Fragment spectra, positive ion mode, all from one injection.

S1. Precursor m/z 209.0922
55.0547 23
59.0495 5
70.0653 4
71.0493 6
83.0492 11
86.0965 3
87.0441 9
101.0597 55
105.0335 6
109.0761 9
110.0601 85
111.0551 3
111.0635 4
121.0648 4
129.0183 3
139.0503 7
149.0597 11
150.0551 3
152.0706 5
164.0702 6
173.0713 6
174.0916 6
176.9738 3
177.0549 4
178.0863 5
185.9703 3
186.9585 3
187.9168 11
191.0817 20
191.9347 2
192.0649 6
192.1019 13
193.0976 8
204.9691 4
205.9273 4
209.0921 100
The ion is C10H13N2O3+. (p = 0.99). Elutes at 0.4 min.
Peaks:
- m/z 209.0921 C10H13N2O3+ (precursor)
- m/z 192.0649 C10H10NO3+
- m/z 191.0817 C10H11N2O2+
- m/z 173.0713 C10H9N2O+
- m/z 164.0702 C9H10NO2+
- m/z 152.0706 C8H10NO2+
- m/z 149.0597 C9H9O2+
- m/z 139.0503 C6H7N2O2+
- m/z 121.0648 C8H9O+
- m/z 110.0601 C6H8NO+
- m/z 109.0761 C6H9N2+
- m/z 105.0335 C7H5O+
- m/z 101.0597 C5H9O2+
- m/z 87.0441 C4H7O2+
- m/z 83.0492 C5H7O+
- m/z 71.0493 C4H7O+
- m/z 70.0653 C4H8N+
- m/z 59.0495 C3H7O+
- m/z 55.0547 C4H7+

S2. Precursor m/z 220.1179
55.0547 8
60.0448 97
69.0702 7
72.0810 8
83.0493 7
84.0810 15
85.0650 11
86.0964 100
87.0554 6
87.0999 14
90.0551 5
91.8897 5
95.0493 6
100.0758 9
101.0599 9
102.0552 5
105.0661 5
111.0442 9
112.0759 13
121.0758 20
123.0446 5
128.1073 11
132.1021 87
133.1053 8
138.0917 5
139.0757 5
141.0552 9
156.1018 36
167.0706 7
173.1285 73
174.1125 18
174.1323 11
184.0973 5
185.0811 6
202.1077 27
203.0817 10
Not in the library, but it fragments like Ser-Ile (CCC(C)C(NC(=O)C(N)CO)C(=O)O) offset by +0.9840 = +O -HN. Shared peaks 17, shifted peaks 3. Likely C9H17NO5, observed as [M+H]+. Treat the relationship as a lead only. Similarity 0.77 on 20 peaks. Elutes at 0.5 min.
Peaks:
- m/z 202.1077 C9H16NO4+
- m/z 174.1125 C8H16NO3+
- m/z 156.1018 C8H14NO2+
- m/z 132.1021 C6H14NO2+
- m/z 128.1073 C7H14NO+
- m/z 102.0552 C4H8NO2+
- m/z 101.0599 C5H9O2+
- m/z 100.0758 C5H10NO+
- m/z 86.0964 C5H12N+
- m/z 85.0650 C5H9O+
- m/z 84.0810 C5H10N+
- m/z 72.0810 C4H10N+
- m/z 69.0702 C5H9+
- m/z 60.0448 C2H6NO+
- m/z 55.0547 C4H7+

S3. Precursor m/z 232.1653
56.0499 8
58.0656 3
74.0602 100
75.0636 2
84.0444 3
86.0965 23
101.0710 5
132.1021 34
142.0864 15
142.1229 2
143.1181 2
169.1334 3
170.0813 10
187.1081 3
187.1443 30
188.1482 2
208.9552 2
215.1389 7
C10H22N3O3+; most likely C10H21N3O3 as [M+H]+. No structure assigned. Class: Carboxylic acids and derivatives. (p = 0.92). Elutes at 0.5 min.
Peaks:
- m/z 215.1389 C10H19N2O3+
- m/z 187.1443 C9H19N2O2+
- m/z 142.0864 C7H12NO2+
- m/z 132.1021 C6H14NO2+
- m/z 101.0710 C4H9N2O+
- m/z 86.0965 C5H12N+
- m/z 74.0602 C3H8NO+
- m/z 56.0499 C3H6N+
Structure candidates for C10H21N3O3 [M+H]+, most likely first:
- CCC(C)C(NC(=O)C(N)C(C)O)C(N)=O (in silico), p=0.09
- CC(C)CC(NC(=O)C(N)C(C)O)C(N)=O (in silico), p=0.03
- something else, p=0.88

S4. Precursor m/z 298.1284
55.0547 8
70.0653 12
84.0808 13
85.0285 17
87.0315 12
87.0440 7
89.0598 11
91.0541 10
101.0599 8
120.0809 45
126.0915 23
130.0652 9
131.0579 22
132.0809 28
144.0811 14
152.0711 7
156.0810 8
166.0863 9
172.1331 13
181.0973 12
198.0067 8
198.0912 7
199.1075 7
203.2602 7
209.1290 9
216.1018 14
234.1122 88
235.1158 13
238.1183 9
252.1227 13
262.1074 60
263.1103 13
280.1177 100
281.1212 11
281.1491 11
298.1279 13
C14H20NO6+; most likely C14H19NO6 as [M+H]+. No structure assigned. (p = 0.93). Elutes at 0.6 min.
Peaks:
- m/z 298.1279 C14H20NO6+ (precursor)
- m/z 280.1177 C14H18NO5+
- m/z 262.1074 C14H16NO4+
- m/z 252.1227 C13H18NO4+
- m/z 234.1122 C13H16NO3+
- m/z 216.1018 C13H14NO2+
- m/z 198.0912 C13H12NO+
- m/z 166.0863 C9H12NO2+
- m/z 156.0810 C11H10N+
- m/z 152.0711 C8H10NO2+
- m/z 144.0811 C10H10N+
- m/z 132.0809 C9H10N+
- m/z 130.0652 C9H8N+
- m/z 126.0915 C7H12NO+
- m/z 120.0809 C8H10N+
- m/z 101.0599 C5H9O2+
- m/z 91.0541 C7H7+
- m/z 89.0598 C4H9O2+
- m/z 87.0440 C4H7O2+
- m/z 85.0285 C4H5O2+
- m/z 84.0808 C5H10N+
- m/z 70.0653 C4H8N+
- m/z 55.0547 C4H7+
Structure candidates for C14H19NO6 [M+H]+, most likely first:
- O=C(O)C(Cc1ccccc1)NCC1(O)OCC(O)C1O, p=0.24
- O=C(O)C(Cc1ccccc1)NCC(=O)C(O)C(O)CO, p=0.19
- something else, p=0.57

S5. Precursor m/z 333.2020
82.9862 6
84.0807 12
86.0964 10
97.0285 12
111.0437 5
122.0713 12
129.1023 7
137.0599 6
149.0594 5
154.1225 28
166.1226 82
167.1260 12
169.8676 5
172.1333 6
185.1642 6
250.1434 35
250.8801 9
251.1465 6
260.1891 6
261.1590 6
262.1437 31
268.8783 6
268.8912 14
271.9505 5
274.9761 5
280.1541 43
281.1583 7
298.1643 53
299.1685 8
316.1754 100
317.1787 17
The ion is C15H29N2O6+. (p = 0.93). Elutes at 0.6 min.
Peaks:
- m/z 316.1754 C15H26NO6+
- m/z 298.1643 C15H24NO5+
- m/z 280.1541 C15H22NO4+
- m/z 262.1437 C15H20NO3+
- m/z 261.1590 C15H21N2O2+
- m/z 250.1434 C14H20NO3+
- m/z 185.1642 C10H21N2O+
- m/z 172.1333 C9H18NO2+
- m/z 166.1226 C10H16NO+
- m/z 154.1225 C9H16NO+
- m/z 149.0594 C9H9O2+
- m/z 137.0599 C8H9O2+
- m/z 129.1023 C6H13N2O+
- m/z 111.0437 C6H7O2+
- m/z 97.0285 C5H5O2+
- m/z 86.0964 C5H12N+
- m/z 84.0807 C5H10N+

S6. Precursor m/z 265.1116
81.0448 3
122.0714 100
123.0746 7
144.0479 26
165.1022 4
The ion is C12H17N4OS+. (p = 1.00). Elutes at 0.8 min.
Peaks:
- m/z 144.0479 C6H10NOS+
- m/z 122.0714 C6H8N3+

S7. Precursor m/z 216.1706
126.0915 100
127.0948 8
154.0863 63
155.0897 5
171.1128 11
The ion is C10H22N3O2+. (p = 0.94). Elutes at 0.9 min.
Peaks:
- m/z 171.1128 C8H15N2O2+
- m/z 126.0915 C7H12NO+

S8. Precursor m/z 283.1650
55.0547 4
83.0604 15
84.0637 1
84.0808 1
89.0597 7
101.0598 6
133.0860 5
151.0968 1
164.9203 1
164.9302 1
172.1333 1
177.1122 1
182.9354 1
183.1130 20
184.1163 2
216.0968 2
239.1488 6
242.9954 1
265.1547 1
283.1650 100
Best ion formula, uncertain: C14H23N2O4+. This ion alone may not settle the call. (p = 0.84). Elutes at 1.0 min.
Peaks:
- m/z 283.1650 C14H23N2O4+ (precursor)
- m/z 265.1547 C14H21N2O3+
- m/z 183.1130 C9H15N2O2+
- m/z 172.1333 C9H18NO2+
- m/z 101.0598 C5H9O2+
- m/z 83.0604 C4H7N2+
- m/z 55.0547 C4H7+

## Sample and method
Organism: Homo sapiens
Instrument: Q Exactive
Preparation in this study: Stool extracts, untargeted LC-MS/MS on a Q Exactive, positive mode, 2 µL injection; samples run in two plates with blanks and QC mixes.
Method: positive mode, Q Exactive
Clinical group: schizophrenia
Material: stool
Project: Schizophrenia and aging study
